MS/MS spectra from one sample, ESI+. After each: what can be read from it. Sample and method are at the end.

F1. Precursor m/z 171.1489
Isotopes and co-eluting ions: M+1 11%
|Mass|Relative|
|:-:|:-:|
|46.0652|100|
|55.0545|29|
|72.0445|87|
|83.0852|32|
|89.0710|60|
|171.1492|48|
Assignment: 3-Cyclohexyl-1,1-dimethylurea, CN(C)C(=O)NC1CCCCC1; C9H18N2O, [M+H]+. No standard was run. Class: Organic carbonic acids and derivatives. Retention time: 3.6 min. CE 50.
Structure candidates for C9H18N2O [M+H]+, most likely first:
- 3-Cyclohexyl-1,1-dimethylurea, CN(C)C(=O)NC1CCCCC1 (0.92)
- not listed (0.08)
Peak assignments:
- 171.1492: C9H19N2O+ (precursor)
- 89.0710: C3H9N2O+ (C6H10 lost)
- 83.0852: C6H11+ (*C1CCCCC1)
- 72.0445: C3H6NO+ (C6H13N lost)
- 55.0545: C4H7+
- 46.0652: C2H8N+

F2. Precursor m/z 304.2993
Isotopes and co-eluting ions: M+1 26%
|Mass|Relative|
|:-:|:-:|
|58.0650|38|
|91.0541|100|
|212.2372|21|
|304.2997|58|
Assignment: Composition C21H38N+; not identified further. Class: Benzene and substituted derivatives. Retention time: 3.7 min. CE 50.
Peak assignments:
- 304.2997: C21H38N+ (precursor)
- 212.2372: C14H30N+ (C7H8 lost)
- 91.0541: C7H7+
- 58.0650: C3H8N+

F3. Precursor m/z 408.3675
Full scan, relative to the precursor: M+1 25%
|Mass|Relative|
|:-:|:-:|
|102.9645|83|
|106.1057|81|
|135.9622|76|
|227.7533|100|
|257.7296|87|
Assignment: No confident match or formula. Retention time: 3.7 min. CE 50.

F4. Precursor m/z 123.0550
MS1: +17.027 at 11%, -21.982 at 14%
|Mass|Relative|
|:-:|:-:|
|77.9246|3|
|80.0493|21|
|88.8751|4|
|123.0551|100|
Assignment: Likely formula C6H6N2O ([M+H]+, ion C6H7N2O+). Retention time: 3.7 min. CE 50.
Structure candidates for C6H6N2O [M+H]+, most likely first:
- Nicotinamide, NC(=O)c1cccnc1 (0.43)
- Isonicotinamide, NC(=O)c1ccncc1 (0.11)
- 4H-pyrrolo[1,2-e][1,2,5]oxadiazine, C1=NOc2cccn2C1 (0.04)
- not listed (0.42)
Peak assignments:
- 123.0551: C6H7N2O+ (precursor)
- 80.0493: C5H6N+ (HNCO lost)

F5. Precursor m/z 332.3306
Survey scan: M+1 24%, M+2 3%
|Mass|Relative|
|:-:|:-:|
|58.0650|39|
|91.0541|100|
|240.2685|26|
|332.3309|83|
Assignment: Benzyl-dimethyl-tetradecylammonium, CCCCCCCCCCCCCC[N+](C)(C)Cc1ccccc1 or a close isomer (C23H42N, [M]+). Retention time: 3.7 min. CE 50.
Structure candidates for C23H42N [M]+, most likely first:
- Benzyl-dimethyl-tetradecylammonium, CCCCCCCCCCCCCC[N+](C)(C)Cc1ccccc1 (0.97)
- not listed (0.03)
Peak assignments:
- 332.3309: C23H42N+ (precursor)
- 240.2685: C16H34N+ (C7H8 lost)
- 91.0541: C7H7+
- 58.0650: C3H8N+

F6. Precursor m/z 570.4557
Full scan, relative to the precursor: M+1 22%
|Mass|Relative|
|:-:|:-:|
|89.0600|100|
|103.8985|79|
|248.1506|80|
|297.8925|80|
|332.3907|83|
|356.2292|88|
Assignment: Not annotated. Retention time: 3.7 min. CE 50.

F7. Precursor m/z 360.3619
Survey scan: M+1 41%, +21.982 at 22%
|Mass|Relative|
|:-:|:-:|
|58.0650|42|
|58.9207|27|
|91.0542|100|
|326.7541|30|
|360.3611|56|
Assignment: Composition C25H46N+; not identified further. Class: Benzene and substituted derivatives. Retention time: 3.7 min. CE 50.
Peak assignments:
- 360.3611: C25H46N+ (precursor)
- 91.0542: C7H7+
- 58.0650: C3H8N+

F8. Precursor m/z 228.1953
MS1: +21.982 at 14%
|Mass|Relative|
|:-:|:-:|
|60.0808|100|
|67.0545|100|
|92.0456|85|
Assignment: Composition C13H26NO2+; not identified further. Retention time: 3.6 min. CE 50.
Peak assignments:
- 67.0545: C5H7+
- 60.0808: C3H10N+

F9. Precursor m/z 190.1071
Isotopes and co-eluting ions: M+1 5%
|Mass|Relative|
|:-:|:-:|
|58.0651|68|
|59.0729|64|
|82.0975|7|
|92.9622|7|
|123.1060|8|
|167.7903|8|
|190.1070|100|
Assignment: Composition C8H16NO4+; not identified further. Retention time: 3.7 min. CE 50.
Peak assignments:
- 190.1070: C8H16NO4+ (precursor)
- 58.0651: C3H8N+

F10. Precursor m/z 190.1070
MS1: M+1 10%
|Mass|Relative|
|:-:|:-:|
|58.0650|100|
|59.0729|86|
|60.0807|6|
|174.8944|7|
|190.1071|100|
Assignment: Composition C8H16NO4+; not identified further. Class: Carboxylic acids and derivatives. Retention time: 3.6 min. CE 50.
Peak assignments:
- 190.1071: C8H16NO4+ (precursor)
- 60.0807: C3H10N+
- 58.0650: C3H8N+

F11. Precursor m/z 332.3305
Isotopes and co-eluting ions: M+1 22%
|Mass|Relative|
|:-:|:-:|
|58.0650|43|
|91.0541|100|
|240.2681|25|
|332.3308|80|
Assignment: Benzyl-dimethyl-tetradecylammonium, CCCCCCCCCCCCCC[N+](C)(C)Cc1ccccc1 or a close isomer (C23H42N, [M]+). Class: Benzene and substituted derivatives. Retention time: 3.6 min. CE 50.
Structure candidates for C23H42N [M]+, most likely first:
- Benzyl-dimethyl-tetradecylammonium, CCCCCCCCCCCCCC[N+](C)(C)Cc1ccccc1 (0.97)
- not listed (0.03)
Peak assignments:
- 332.3308: C23H42N+ (precursor)
- 240.2681: C16H34N+ (C7H8 lost)
- 91.0541: C7H7+
- 58.0650: C3H8N+

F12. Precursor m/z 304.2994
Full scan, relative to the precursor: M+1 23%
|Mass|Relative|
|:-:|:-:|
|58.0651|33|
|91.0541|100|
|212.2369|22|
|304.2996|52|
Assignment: Composition C21H38N+; not identified further. Class: Benzene and substituted derivatives. Retention time: 3.6 min. CE 50.
Peak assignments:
- 304.2996: C21H38N+ (precursor)
- 212.2369: C14H30N+ (C7H8 lost)
- 91.0541: C7H7+
- 58.0651: C3H8N+

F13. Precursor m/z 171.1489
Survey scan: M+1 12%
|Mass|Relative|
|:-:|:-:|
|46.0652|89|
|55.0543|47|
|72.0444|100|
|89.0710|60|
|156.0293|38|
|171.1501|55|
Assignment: Likely formula C9H18N2O ([M+H]+, ion C9H19N2O+). Class: Organic carbonic acids and derivatives. Retention time: 3.7 min. CE 50.
Structure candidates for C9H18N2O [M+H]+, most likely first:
- 3-Cyclohexyl-1,1-dimethylurea, CN(C)C(=O)NC1CCCCC1 (0.15)
- not listed (0.85)
Peak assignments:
- 171.1501: C9H19N2O+ (precursor)
- 89.0710: C3H9N2O+ (C6H10 lost)
- 72.0444: C3H6NO+ (C6H13N lost)
- 55.0543: C4H7+
- 46.0652: C2H8N+

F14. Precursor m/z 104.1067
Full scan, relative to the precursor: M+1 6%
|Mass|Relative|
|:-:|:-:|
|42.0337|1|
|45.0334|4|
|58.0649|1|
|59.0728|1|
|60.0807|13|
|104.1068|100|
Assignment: Choline, C[N+](C)(C)CCO; C5H14NO, [M]+. No standard was run. Class: Organonitrogen compounds. Retention time: 3.6 min. CE 50.
Structure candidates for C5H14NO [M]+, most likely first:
- Choline, C[N+](C)(C)CCO (0.95)
- not listed (0.05)
Peak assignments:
- 104.1068: C5H14NO+ (precursor)
- 60.0807: C3H10N+ protonated trimethylamine
- 58.0649: C3H8N+ dimethyliminium
- 45.0334: C2H5O+ (C3H9N lost)
- 42.0337: C2H4N+ (C3H10O lost)

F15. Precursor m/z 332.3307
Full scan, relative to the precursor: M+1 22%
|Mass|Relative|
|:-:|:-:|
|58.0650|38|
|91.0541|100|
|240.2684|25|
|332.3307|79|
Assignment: Benzyl-dimethyl-tetradecylammonium, CCCCCCCCCCCCCC[N+](C)(C)Cc1ccccc1 or a close isomer (C23H42N, [M]+). Retention time: 3.6 min. CE 50.
Structure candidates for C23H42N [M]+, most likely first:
- Benzyl-dimethyl-tetradecylammonium, CCCCCCCCCCCCCC[N+](C)(C)Cc1ccccc1 (0.97)
- not listed (0.03)
Peak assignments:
- 332.3307: C23H42N+ (precursor)
- 240.2684: C16H34N+ (C7H8 lost)
- 91.0541: C7H7+
- 58.0650: C3H8N+

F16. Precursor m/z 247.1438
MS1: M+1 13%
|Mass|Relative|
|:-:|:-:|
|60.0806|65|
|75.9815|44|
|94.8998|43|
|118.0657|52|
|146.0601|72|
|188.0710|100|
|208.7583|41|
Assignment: Composition C14H19N2O2+; not identified further. Retention time: 3.6 min. CE 50.
Peak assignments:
- 188.0710: C11H10NO2+ (C3H9N lost)
- 146.0601: C9H8NO+
- 118.0657: C8H8N+
- 60.0806: C3H10N+

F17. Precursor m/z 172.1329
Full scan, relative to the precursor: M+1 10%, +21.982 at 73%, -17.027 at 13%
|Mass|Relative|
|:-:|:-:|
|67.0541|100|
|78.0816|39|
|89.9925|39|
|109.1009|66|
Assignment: Composition C9H18NO2+; not identified further. Retention time: 3.6 min. CE 50.
Peak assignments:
- 109.1009: C8H13+ (CH5NO2 lost)
- 67.0541: C5H7+

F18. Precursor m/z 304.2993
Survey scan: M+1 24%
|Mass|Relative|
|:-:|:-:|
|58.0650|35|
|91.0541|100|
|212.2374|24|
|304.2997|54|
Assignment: Benzododecinium, CCCCCCCCCCCC[N+](C)(C)Cc1ccccc1 or a close isomer (C21H38N, [M]+). Retention time: 3.6 min. CE 50.
Structure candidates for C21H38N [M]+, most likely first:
- Benzododecinium, CCCCCCCCCCCC[N+](C)(C)Cc1ccccc1 (0.97)
- not listed (0.03)
Peak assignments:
- 304.2997: C21H38N+ (precursor)
- 212.2374: C14H30N+ (C7H8 lost)
- 91.0541: C7H7+
- 58.0650: C3H8N+

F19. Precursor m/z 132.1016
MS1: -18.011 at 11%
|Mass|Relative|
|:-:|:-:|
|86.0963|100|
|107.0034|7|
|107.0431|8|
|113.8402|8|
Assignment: Likely formula C6H13NO2 ([M+H]+, ion C6H14NO2+). Class: Carboxylic acids and derivatives. Retention time: 3.6 min. CE 50.
Structure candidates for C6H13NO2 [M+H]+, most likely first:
- Isoleucine, CCC(C)C(N)C(=O)O (0.30)
- Leucine, CC(C)CC(N)C(=O)O (0.05)
- not listed (0.65)
Peak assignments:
- 86.0963: C5H12N+ (CH2O2 lost)

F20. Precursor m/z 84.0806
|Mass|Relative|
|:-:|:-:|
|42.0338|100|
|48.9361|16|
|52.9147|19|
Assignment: Composition C5H10N+; not identified further. May be an in-source fragment. Retention time: 3.6 min. CE 50.
Peak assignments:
- 42.0338: C2H4N+ (C3H6 lost)

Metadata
Organism: Homo sapiens (uninfected)
Acquired on: Thermo Orbitrap Exploris 240
Treatment: vehicle (DMSO)
Health: uninfected
Material: red blood cells
Time: 8 h
Sample: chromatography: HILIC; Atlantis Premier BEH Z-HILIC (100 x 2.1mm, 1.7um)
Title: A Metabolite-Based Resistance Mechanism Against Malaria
